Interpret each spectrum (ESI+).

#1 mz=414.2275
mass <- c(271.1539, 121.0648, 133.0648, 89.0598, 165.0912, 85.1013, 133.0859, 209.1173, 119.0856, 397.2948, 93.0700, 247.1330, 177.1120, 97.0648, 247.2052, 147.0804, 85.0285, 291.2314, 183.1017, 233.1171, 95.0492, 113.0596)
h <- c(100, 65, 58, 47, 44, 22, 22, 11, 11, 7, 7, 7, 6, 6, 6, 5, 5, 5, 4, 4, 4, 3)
ann <- c("C14H23O5+", "C8H9O+", "C9H9O+", NA, "C10H13O2+", "C6H13+", NA, "C12H17O3+", "C9H11+", NA, "C7H9+", "C15H19O3+", NA, "C6H9O+", "C17H27O+", "C10H11O+", "C4H5O2+", NA, "C10H15O3+", "C14H17O3+", "C6H7O+", NA)
Result: Tentative composition C24H32NO5+. Observed at 337 s.

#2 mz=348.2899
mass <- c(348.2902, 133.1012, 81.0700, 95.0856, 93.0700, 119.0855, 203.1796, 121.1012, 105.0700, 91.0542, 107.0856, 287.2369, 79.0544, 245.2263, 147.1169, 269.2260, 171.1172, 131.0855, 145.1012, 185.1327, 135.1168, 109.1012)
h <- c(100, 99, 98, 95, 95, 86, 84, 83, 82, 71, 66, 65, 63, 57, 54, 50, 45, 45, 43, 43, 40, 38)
ann <- c("C22H38NO2+ precursor", "C10H13+", "C6H9+", "C7H11+", "C7H9+", "C9H11+", "C15H23+", "C9H13+", "C8H9+", "C7H7+", "C8H11+", "C20H31O+ (loss of C2H7NO)", "C6H7+", "C18H29+", "C11H15+", "C20H29+ (loss of C2H9NO2)", "C13H15+", "C10H11+", "C11H13+", "C14H17+", "C10H15+", "C8H13+")
Result: C22H37NO2, seen as [M+H]+: NAE 20:4. The chain is known only by its carbons and double bonds. Observed at 341 s.

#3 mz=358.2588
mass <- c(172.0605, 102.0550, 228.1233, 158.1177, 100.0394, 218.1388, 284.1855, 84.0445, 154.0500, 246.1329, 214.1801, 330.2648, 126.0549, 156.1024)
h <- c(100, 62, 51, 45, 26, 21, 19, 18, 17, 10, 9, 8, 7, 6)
ann <- c("C7H10NO4+", "C4H8NO2+", "C11H18NO4+", "C8H16NO2+", "C4H6NO2+", "C10H20NO4+", "C15H26NO4+ (loss of C4H10O)", "C4H6NO+", "C7H8NO3+", "C11H20NO5+", "C12H24NO2+", "C18H36NO4+ (loss of CO)", "C6H8NO2+", "C8H14NO2+")
Result: C19H36NO5+; most likely C19H35NO5 as [M+H]+. No structure assigned. Class: Carboxylic acids and derivatives. Observed at 330 s.

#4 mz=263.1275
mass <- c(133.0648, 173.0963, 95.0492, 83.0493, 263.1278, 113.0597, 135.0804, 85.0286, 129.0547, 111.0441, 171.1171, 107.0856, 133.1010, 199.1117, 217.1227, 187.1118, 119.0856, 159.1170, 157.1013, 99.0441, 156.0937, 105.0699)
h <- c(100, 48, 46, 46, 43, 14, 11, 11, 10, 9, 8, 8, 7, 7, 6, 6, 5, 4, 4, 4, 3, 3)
ann <- c("C9H9O+", "C12H13O+ (loss of C3H6O3)", "C6H7O+", "C5H7O+", "C15H19O4+ precursor", "C6H9O2+", "C9H11O+", "C4H5O2+", "C6H9O3+", "C6H7O2+", "C13H15+ (loss of C2H4O4)", "C8H11+", "C10H13+", "C14H15O+ (loss of CH2O2 + H2O)", "C14H17O2+ (loss of CH2O2)", "C13H15O+ (loss of C2H4O3)", "C9H11+", "C12H15+", NA, NA, NA, NA)
Result: Ion formula C15H19O4+; adduct and structure open. Observed at 328 s.

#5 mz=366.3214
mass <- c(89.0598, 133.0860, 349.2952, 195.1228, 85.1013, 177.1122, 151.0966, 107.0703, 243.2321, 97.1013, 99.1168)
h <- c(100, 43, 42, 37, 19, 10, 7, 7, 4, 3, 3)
ann <- c(NA, NA, "C19H41O5+ (loss of NH3)", "C8H19O5+", "C6H13+", NA, "C6H15O4+", "C4H11O3+", NA, NA, NA)
Result: C19H44NO5+; most likely C19H40O5 as [M+NH4]+. No structure assigned. Class: Organooxygen compounds. Observed at 328 s.
Ranked candidates for C19H40O5 [M+NH4]+: 2-[2-[2-(2-undecoxyethoxy)ethoxy]ethoxy]ethanol, CCCCCCCCCCCOCCOCCOCCOCCO 49%; not listed 51%

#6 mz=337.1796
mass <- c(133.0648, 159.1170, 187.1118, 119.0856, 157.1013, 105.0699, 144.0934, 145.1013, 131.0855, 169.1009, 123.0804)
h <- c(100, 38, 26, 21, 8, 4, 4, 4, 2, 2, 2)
ann <- c("C9H9O+", "C12H15+", "C13H15O+", "C9H11+", "C12H13+", "C8H9+", NA, NA, NA, NA, NA)
Result: Tentative composition C22H25O3+. Observed at 319 s.

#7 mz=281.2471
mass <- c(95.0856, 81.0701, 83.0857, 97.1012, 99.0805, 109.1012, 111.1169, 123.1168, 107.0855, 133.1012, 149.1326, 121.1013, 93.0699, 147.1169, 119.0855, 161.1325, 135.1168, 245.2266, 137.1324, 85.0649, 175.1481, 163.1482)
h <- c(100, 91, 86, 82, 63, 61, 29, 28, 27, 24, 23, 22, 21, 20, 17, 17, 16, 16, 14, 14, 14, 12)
ann <- c("C7H11+", "C6H9+", "C6H11+", "C7H13+", "C6H11O+", "C8H13+", "C8H15+", "C9H15+", "C8H11+", "C10H13+", "C11H17+", "C9H13+", "C7H9+", "C11H15+", "C9H11+", NA, "C10H15+", "C18H29+ (loss of 2 H2O)", "C10H17+", "C5H9O+", NA, "C12H19+")
Result: Ion formula C18H33O2+; adduct and structure open. Observed at 343 s.

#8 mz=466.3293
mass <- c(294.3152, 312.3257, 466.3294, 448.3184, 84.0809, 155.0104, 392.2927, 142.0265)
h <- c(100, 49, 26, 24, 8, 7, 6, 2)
ann <- c("C20H40N+", "C20H42NO+", "C23H49NO6P+ precursor", "C23H47NO5P+ (loss of H2O)", "C5H10N+", "C3H8O5P+", "C20H43NO4P+ (loss of C3H6O2)", NA)
Result: C23H49NO6P+; most likely C23H48NO6P as [M+H]+. No structure assigned. Class: Glycerophospholipids. Observed at 340 s.

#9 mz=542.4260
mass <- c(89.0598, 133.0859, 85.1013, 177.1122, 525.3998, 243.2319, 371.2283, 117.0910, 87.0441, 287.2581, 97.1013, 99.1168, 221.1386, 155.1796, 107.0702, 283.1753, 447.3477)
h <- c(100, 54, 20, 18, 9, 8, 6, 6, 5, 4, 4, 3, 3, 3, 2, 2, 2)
ann <- c("C4H9O2+", "C6H13O3+", "C6H13+", "C8H17O4+", "C27H57O9+ (loss of NH3)", "C15H31O2+", "C16H35O9+", "C6H13O2+", "C4H7O2+", NA, "C7H13+", "C7H15+", "C10H21O5+", "C11H23+", "C4H11O3+", "C12H27O7+", NA)
Result: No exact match. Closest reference: Polidocanol, CCCCCCCCCCCCOCCOCCOCCOCCOCCOCCOCCOCCOCCO ([M+NH4]+ 600.4681), shifted by -58.0419 (-C3H6O). Ion C27H60NO9+, neutral C27H56O9. The scaffold is a hypothesis. Observed at 326 s.

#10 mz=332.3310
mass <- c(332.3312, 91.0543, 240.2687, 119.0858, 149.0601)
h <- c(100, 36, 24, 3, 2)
ann <- c("C23H42N+ precursor", "C7H7+", "C16H34N+ (loss of C7H8)", "C9H11+", NA)
Result: [M]+ of C23H42N: Benzyl-dimethyl-tetradecylammonium, CCCCCCCCCCCCCC[N+](C)(C)Cc1ccccc1, or an isomer much like it. Class: Benzene and substituted derivatives. Observed at 337 s.
Ranked candidates for C23H42N [M]+: Benzyl-dimethyl-tetradecylammonium, CCCCCCCCCCCCCC[N+](C)(C)Cc1ccccc1 98%; not listed 2%

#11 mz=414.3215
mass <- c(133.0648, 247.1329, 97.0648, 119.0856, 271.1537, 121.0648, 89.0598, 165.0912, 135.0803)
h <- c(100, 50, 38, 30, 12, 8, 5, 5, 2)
ann <- c("C9H9O+", NA, "C6H9O+", "C9H11+", "C14H23O5+", "C8H9O+", NA, "C10H13O2+", NA)
Result: Ion formula C23H44NO5+; adduct and structure open. Class: Phenol ethers. Observed at 339 s.

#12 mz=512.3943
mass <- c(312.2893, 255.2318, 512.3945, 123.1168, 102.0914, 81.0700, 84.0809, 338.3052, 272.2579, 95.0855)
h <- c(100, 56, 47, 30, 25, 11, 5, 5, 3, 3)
ann <- c("C19H38NO2+", "C16H31O2+", "C29H54NO6+ precursor", "C9H15+", "C5H12NO+", "C6H9+", "C5H10N+", "C21H40NO2+", NA, NA)
Result: Tentative composition C29H54NO6+. Observed at 319 s.

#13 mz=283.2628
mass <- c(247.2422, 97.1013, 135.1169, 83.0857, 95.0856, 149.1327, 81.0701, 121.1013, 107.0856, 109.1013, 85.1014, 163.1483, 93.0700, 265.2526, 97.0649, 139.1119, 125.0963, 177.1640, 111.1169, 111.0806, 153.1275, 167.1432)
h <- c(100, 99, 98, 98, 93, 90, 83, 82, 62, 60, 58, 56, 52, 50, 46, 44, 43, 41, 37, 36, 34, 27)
ann <- c("C18H31+ (loss of 2 H2O)", "C7H13+", "C10H15+", "C6H11+", "C7H11+", "C11H17+", "C6H9+", "C9H13+", "C8H11+", "C8H13+", "C6H13+", NA, "C7H9+", "C18H33O+ (loss of H2O)", "C6H9O+", "C9H15O+", "C8H13O+", NA, "C8H15+", "C7H11O+", "C10H17O+", "C11H19O+")
Result: Ion formula C18H35O2+; adduct and structure open. Observed at 339 s.

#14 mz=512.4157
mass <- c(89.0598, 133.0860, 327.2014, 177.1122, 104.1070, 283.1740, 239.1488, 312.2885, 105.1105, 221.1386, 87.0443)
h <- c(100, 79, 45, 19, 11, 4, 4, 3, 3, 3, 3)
ann <- c("C4H9O2+", "C6H13O3+", "C14H31O8+", "C8H17O4+", NA, NA, NA, NA, NA, NA, NA)
Result: C26H58NO8+; most likely C26H54O8 as [M+NH4]+. No structure assigned. Observed at 342 s.
Ranked candidates for C26H54O8 [M+NH4]+: Dodecylheptaglycol, CCCCCCCCCCCCOCCOCCOCCOCCOCCOCCOCCO 30%; CCCCCCCCCCC(C)OCCOCCOCCOCCOCCOCCOCCO (in silico) 5%; not listed 65%

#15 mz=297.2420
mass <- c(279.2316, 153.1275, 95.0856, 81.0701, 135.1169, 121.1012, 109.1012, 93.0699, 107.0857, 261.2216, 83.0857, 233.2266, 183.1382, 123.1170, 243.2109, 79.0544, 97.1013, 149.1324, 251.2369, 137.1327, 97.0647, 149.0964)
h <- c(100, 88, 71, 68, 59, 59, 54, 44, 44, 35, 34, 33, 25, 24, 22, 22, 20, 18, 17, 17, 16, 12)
ann <- c("C18H31O2+ (loss of H2O)", "C10H17O+", "C7H11+", "C6H9+", "C10H15+", "C9H13+", "C8H13+", "C7H9+", "C8H11+", "C18H29O+ (loss of 2 H2O)", "C6H11+", "C17H29+ (loss of CH2O2 + H2O)", "C11H19O2+", "C9H15+", "C18H27+ (loss of 3 H2O)", "C6H7+", "C7H13+", "C11H17+", "C17H31O+ (loss of CH2O2)", "C10H17+", "C6H9O+", "C10H13O+")
Result: Ion formula C18H33O3+; adduct and structure open. Class: Fatty Acyls. Observed at 336 s.

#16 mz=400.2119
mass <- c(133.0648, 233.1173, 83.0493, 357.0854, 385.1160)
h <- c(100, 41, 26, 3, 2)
ann <- c("C9H9O+", "C14H17O3+", "C5H7O+", NA, NA)
Result: C23H30NO5+; most likely C23H26O5 as [M+NH4]+. No structure assigned. Class: Benzene and substituted derivatives. Observed at 332 s.

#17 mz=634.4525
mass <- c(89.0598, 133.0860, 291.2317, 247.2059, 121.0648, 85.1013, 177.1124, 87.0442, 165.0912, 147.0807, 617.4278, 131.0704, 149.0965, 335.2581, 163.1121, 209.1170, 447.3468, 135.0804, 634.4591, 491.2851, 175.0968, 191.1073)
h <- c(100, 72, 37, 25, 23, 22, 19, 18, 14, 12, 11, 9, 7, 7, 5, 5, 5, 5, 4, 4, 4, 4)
ann <- c("C4H9O2+ (*CCOCCO)", "C6H13O3+ (*CCOCCOCCO)", "C19H31O2+ (*CCOCCOc1ccc(CCCCCCCCC)cc1)", "C17H27O+ (*CCOc1ccc(CCCCCCCCC)cc1)", "C8H9O+", "C6H13+ (*CCCCCC)", "C8H17O4+ (*CCOCCOCCOCCO)", "C4H7O2+", "C10H13O2+", "C10H11O+", "C33H61O10+ (loss of NH3)", "C6H11O3+", "C10H13O+", "C21H35O3+ (*CCOCCOCCOc1ccc(CCCCCCCCC)cc1)", "C11H15O+", "C12H17O3+", NA, "C9H11O+", "C33H64NO10+ precursor", "C24H43O10+ (*c1ccc(OCCOCCOCCOCCOCCOCCOCCOCCOCCO)cc1)", "C8H15O4+", "C12H15O2+")
Result: Neutral formula C33H60O10 ([M+NH4]+); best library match Nonoxynol-9, SMILES C(COCCOCCO)OCCOCCOCCOCCOCCOCCOc1ccc(CCCCCCCCC)cc1. Observed at 335 s.

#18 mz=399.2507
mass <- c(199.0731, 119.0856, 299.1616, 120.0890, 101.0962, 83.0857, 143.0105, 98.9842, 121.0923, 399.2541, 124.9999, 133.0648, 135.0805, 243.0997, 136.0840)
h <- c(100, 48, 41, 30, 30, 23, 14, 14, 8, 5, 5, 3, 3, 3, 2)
ann <- c("C6H16O5P+", NA, "C12H28O6P+", NA, "C6H13O+", "C6H11+", "C2H8O5P+", "H4O4P+", NA, "C18H40O7P+ precursor", "C2H6O4P+", NA, NA, "C8H20O6P+", NA)
Result: Formula C18H39O7P, ion [M+H]+. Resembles Tri(butoxyethyl)phosphate (CCCCOCCOP(=O)(OCCOCCCC)OCCOCCCC) but not peak for peak; possibly an isomer. Belongs to Organic phosphoric acids and derivatives. Observed at 320 s.

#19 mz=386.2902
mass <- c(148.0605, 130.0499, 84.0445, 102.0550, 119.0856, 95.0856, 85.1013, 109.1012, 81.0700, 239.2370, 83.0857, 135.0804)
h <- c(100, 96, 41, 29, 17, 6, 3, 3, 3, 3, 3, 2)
ann <- c("C5H10NO4+", "C5H8NO3+", "C4H6NO+", "C4H8NO2+", NA, "C7H11+", "C6H13+", "C8H13+", "C6H9+", "C16H31O+", "C6H11+", NA)
Result: Level 2: C21H39NO5 | [M+H]+ | CCCCCCCCCCCCCCCC(=O)NC(CCC(=O)O)C(=O)O Branching and double-bond position are not determined by this spectrum. Observed at 338 s.

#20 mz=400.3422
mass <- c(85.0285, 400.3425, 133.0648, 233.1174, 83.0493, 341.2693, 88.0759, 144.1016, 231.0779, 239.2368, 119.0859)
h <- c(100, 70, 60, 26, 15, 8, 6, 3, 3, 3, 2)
ann <- c("C4H5O2+", "C23H46NO4+ precursor", "C9H9O+", NA, "C5H7O+", "C20H37O4+ (loss of C3H9N)", "C4H10NO+", NA, NA, NA, NA)
Result: [M+H]+ of CAR 16:0, C23H45NO4 (rule-based lipid annotation). Observed at 325 s.

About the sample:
Source: Homo sapiens
Mass spectrometer: Q Exactive
Study design: Extracts of about 1000 human tooth powders were profiled by LC-MS/MS. Most teeth were sorted by colour scale, and some were stained with coffee, tea, wine or tobacco extract and compared with stain controls.
Extract: methanol-water (1:1)
Method: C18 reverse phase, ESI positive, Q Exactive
Material: tooth powder
Clinical group: no disease reported
Title: phase2 1000 teeth
Repository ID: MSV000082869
